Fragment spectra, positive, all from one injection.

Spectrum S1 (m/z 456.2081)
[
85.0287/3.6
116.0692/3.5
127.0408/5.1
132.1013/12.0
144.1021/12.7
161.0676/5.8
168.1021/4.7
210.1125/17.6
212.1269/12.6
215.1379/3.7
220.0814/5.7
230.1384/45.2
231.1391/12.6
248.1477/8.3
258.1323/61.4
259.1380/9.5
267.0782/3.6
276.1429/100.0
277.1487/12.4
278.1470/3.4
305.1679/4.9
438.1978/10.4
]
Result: Ion C18H34NO12+, likely [M+H]+ of C18H33NO12; structure open. It comes off at 27 s.
Candidates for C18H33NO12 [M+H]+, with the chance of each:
- 0.23 CC(C)CC(NCC1(O)OCC(O)C(OC2OC(CO)C(O)C(O)C2O)C1O)C(=O)O
- 0.13 CC(C)CC(NCC1(O)OC(CO)C(OC2OC(CO)C(O)C(O)C2O)C1O)C(=O)O
- 0.64 not listed
Fragment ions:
- 438.1978: C18H32NO11+ (loss of H2O)
- 276.1429: C12H22NO6+
- 258.1323: C12H20NO5+
- 248.1477: C11H22NO5+
- 230.1384: C11H20NO4+
- 220.0814: C8H14NO6+
- 212.1269: C11H18NO3+
- 210.1125: C11H16NO3+
- 168.1021: C9H14NO2+
- 144.1021: C7H14NO2+
- 132.1013: C6H14NO2+

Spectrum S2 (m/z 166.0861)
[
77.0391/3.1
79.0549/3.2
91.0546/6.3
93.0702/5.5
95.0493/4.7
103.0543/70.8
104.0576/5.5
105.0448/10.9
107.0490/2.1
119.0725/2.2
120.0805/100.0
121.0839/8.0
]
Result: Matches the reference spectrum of Phenylalanine. Formula C9H11NO2, ion [M+H]+, structure NC(Cc1ccccc1)C(=O)O. Belongs to Organic acids and derivatives > Carboxylic acids and derivatives. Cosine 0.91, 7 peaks. It comes off at 29 s.
Fragment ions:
- 120.0805: C8H10N+ phenylalanine immonium
- 103.0543: C8H7+ (loss of CH5NO2)
- 95.0493: C6H7O+ (loss of C3H5NO)
- 93.0702: C7H9+ (*Cc1ccccc1)
- 91.0546: C7H7+ benzyl/tropylium
- 79.0549: C6H7+ (*c1ccccc1)

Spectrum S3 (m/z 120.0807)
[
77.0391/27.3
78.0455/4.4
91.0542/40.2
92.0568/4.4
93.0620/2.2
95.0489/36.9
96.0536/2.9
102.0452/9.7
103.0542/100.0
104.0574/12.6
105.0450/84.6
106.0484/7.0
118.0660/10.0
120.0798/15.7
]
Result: Ion formula C8H10N+; adduct and structure open. May be an in-source fragment. It comes off at 29 s.
Fragment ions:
- 120.0798: C8H10N+ (precursor)
- 103.0542: C8H7+ (loss of NH3)
- 91.0542: C7H7+ (loss of CH3N)
- 77.0391: C6H5+ (loss of C2H5N)

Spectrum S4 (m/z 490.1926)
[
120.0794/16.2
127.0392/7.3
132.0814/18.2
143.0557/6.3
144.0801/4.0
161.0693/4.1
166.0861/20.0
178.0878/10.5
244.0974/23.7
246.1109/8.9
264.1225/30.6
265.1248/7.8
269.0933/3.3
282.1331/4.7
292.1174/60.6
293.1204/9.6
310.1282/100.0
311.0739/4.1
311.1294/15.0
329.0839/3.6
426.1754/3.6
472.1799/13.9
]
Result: Ion C21H32NO12+, likely [M+H]+ of C21H31NO12; structure open. Class: Carboxylic acids and derivatives. It comes off at 35 s.
Candidates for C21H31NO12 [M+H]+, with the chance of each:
- 0.24 O=C(O)C(Cc1ccccc1)NCC1(O)OCC(O)C(OC2OC(CO)C(O)C(O)C2O)C1O
- 0.06 O=C(O)C(Cc1ccccc1)NCC1(O)OC(CO)C(OC2OC(CO)C(O)C(O)C2O)C1O (in silico)
- 0.70 not listed
Fragment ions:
- 472.1799: C21H30NO11+ (loss of H2O)
- 310.1282: C15H20NO6+
- 292.1174: C15H18NO5+
- 282.1331: C14H20NO5+
- 264.1225: C14H18NO4+
- 246.1109: C14H16NO3+
- 244.0974: C14H14NO3+
- 166.0861: C9H12NO2+
- 132.0814: C9H10N+
- 127.0392: C6H7O3+

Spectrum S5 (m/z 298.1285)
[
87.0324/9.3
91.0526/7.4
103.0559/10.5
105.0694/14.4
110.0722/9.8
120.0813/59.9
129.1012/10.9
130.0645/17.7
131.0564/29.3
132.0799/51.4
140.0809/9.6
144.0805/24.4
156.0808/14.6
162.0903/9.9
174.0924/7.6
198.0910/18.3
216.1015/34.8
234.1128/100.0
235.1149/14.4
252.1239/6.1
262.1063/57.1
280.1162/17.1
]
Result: Ion C14H20NO6+, likely [M+H]+ of C14H19NO6; structure open. Class: Carboxylic acids and derivatives. It comes off at 35 s.
Candidates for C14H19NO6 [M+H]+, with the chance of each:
- 0.28 O=C(O)C(Cc1ccccc1)NCC1(O)OCC(O)C1O
- 0.05 O=CC(NC(Cc1ccccc1)C(=O)O)C(O)C(O)CO (in silico)
- 0.03 O=C(O)C(Cc1ccccc1)N=CC(O)C(O)C(O)CO (in silico)
- 0.64 not listed
Fragment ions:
- 280.1162: C14H18NO5+ (loss of H2O)
- 262.1063: C14H16NO4+ (loss of 2 H2O)
- 252.1239: C13H18NO4+ (loss of CH2O2)
- 234.1128: C13H16NO3+ (loss of CH2O2 + H2O)
- 216.1015: C13H14NO2+ (loss of CH6O4)
- 198.0910: C13H12NO+
- 162.0903: C10H12NO+
- 156.0808: C11H10N+
- 144.0805: C10H10N+
- 132.0799: C9H10N+
- 130.0645: C9H8N+
- 120.0813: C8H10N+
- 105.0694: C8H9+

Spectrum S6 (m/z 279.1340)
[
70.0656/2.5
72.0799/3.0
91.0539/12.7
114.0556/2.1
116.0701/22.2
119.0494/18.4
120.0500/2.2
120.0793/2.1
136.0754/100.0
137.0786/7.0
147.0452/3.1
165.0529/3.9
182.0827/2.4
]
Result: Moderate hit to tyrosyl-proline, NC(Cc1ccc(O)cc1)C(=O)N1CCCC1C(=O)O; C14H18N2O4 as [M+H]+. The formula is firmer than the structure. Compound class: Organic acids and derivatives / Carboxylic acids and derivatives. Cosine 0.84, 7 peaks. It comes off at 37 s.
Fragment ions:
- 136.0754: C8H10NO+
- 119.0494: C8H7O+
- 116.0701: C5H10NO2+
- 114.0556: C5H8NO2+
- 91.0539: C7H7+
- 70.0656: C4H8N+

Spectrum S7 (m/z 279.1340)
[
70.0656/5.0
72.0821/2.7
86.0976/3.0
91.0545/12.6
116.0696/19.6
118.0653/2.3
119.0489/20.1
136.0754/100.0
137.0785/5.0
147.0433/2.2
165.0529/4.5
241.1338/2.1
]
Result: [M+H]+ of C14H18N2O4. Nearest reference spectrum tyrosyl-proline, NC(Cc1ccc(O)cc1)C(=O)N1CCCC1C(=O)O; the fit is partial, so an isomer is as likely. Compound class: Organic acids and derivatives / Carboxylic acids and derivatives. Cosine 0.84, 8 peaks. It comes off at 38 s.
Fragment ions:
- 147.0433: C9H7O2+
- 136.0754: C8H10NO+
- 119.0489: C8H7O+
- 118.0653: C8H8N+
- 116.0696: C5H10NO2+
- 91.0545: C7H7+
- 70.0656: C4H8N+

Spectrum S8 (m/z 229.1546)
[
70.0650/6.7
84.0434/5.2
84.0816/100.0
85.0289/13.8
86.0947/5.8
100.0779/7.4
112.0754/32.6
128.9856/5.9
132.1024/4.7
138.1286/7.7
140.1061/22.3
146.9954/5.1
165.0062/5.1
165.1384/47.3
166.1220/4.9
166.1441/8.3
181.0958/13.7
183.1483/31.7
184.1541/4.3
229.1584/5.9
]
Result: Ion C11H21N2O3+, likely [M+H]+ of C11H20N2O3; structure open. Class: Carboxylic acids and derivatives. It comes off at 39 s.
Fragment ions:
- 183.1483: C10H19N2O+ (loss of CH2O2)
- 166.1220: C10H16NO+ (loss of CH5NO2)
- 165.1384: C10H17N2+ (loss of CH2O2 + H2O)
- 140.1061: C8H14NO+ (loss of C3H7NO2)
- 138.1286: C9H16N+ (loss of C2H5NO3)
- 132.1024: C6H14NO2+ (loss of C5H7NO)
- 112.0754: C6H10NO+
- 85.0289: C4H5O2+
- 84.0816: C5H10N+
- 84.0434: C4H6NO+
- 70.0650: C4H8N+

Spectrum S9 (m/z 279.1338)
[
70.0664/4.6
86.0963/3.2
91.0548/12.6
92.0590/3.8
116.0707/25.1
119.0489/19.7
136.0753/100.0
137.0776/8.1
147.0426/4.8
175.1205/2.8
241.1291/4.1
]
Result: Tentative: tyrosyl-proline (C14H18N2O4, [M+H]+), NC(Cc1ccc(O)cc1)C(=O)N1CCCC1C(=O)O, or a close isomer. (Organic acids and derivatives / Carboxylic acids and derivatives). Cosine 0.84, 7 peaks. It comes off at 44 s.
Fragment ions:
- 136.0753: C8H10NO+
- 119.0489: C8H7O+
- 116.0707: C5H10NO2+
- 91.0548: C7H7+

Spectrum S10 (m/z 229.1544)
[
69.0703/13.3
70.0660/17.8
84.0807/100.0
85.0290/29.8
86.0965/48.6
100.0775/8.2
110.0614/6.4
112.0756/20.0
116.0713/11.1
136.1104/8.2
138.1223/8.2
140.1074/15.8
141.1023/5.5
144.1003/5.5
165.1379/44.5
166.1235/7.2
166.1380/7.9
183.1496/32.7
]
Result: Ion C11H21N2O3+, likely [M+H]+ of C11H20N2O3; structure open. Class: Carboxylic acids and derivatives. It comes off at 46 s.
Fragment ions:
- 183.1496: C10H19N2O+ (loss of CH2O2)
- 166.1235: C10H16NO+ (loss of CH5NO2)
- 165.1379: C10H17N2+ (loss of CH2O2 + H2O)
- 141.1023: C7H13N2O+ (loss of C4H8O2)
- 140.1074: C8H14NO+ (loss of C3H7NO2)
- 116.0713: C5H10NO2+
- 112.0756: C6H10NO+
- 86.0965: C5H12N+
- 85.0290: C4H5O2+
- 84.0807: C5H10N+
- 70.0660: C4H8N+
- 69.0703: C5H9+

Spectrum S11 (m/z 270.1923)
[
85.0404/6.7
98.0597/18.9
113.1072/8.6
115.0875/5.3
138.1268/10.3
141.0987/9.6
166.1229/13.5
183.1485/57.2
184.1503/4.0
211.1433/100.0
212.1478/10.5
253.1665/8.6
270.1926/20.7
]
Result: Ion C12H24N5O2+, likely [M+H]+ of C12H23N5O2; structure open. Class: Carboxylic acids and derivatives. It comes off at 48 s.
Candidates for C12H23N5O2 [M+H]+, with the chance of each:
- 0.44 cyclo(L-Leu-Arg), CC(C)CC1NC(=O)C(CCCNC(=N)N)NC1=O
- 0.07 CCC(C)C1NC(=O)C(CCCNC(=N)N)NC1=O (in silico)
- 0.49 not listed
Fragment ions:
- 270.1926: C12H24N5O2+ (precursor)
- 253.1665: C12H21N4O2+ (loss of NH3)
- 211.1433: C11H19N2O2+ (loss of CH5N3)
- 183.1485: C10H19N2O+ (loss of C2H5N3O)
- 166.1229: C10H16NO+
- 138.1268: C9H16N+
- 113.1072: C6H13N2+
- 98.0597: C5H8NO+
- 85.0404: C3H5N2O+

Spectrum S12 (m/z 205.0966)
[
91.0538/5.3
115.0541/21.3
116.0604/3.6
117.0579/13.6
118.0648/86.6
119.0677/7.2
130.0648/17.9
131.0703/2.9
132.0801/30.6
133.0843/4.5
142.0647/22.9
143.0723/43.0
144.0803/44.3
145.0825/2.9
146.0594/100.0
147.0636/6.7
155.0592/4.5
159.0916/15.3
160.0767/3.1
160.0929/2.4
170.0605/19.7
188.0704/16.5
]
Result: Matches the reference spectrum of Tryptophan. Formula C11H12N2O2, ion [M+H]+, structure O=C(O)C(N)Cc1c[nH]c2ccccc12. Belongs to Organoheterocyclic compounds / Indoles and derivatives. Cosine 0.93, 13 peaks. It comes off at 51 s.
Fragment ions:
- 188.0704: C11H10NO2+ (loss of NH3)
- 170.0605: C11H8NO+ (loss of H2O + NH3)
- 159.0916: C10H11N2+ tryptophan immonium
- 146.0594: C9H8NO+ (loss of C2H5NO)
- 144.0803: C10H10N+ (loss of CH3NO2)
- 143.0723: C10H9N+•
- 142.0647: C10H8N+ (loss of CH5NO2)
- 132.0801: C9H10N+ (*Cc1c[nH]c2ccccc12)
- 130.0648: C9H8N+ indolylmethyl (quinolinium)
- 118.0648: C8H8N+ (*c1c[nH]c2ccccc12)
- 117.0579: C8H7N+•
- 115.0541: C9H7+ (loss of C2H6N2O2)
- 91.0538: C7H7+

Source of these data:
Source given for the study: food metagenome
Acquired on: maXis
Preparation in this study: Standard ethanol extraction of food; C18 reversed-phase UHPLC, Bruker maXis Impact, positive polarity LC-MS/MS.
Sample: extract: ethanol; method: C18 RP-UHPLC, maXis Impact, positive LC-MS/MS; material: Egg_roll_with_chicken_or_turkey
Title: GFOP - Food - Plate13 complex
Tags: Global FoodOmics, GFOP, food, complex foods, metabolome, microbiome
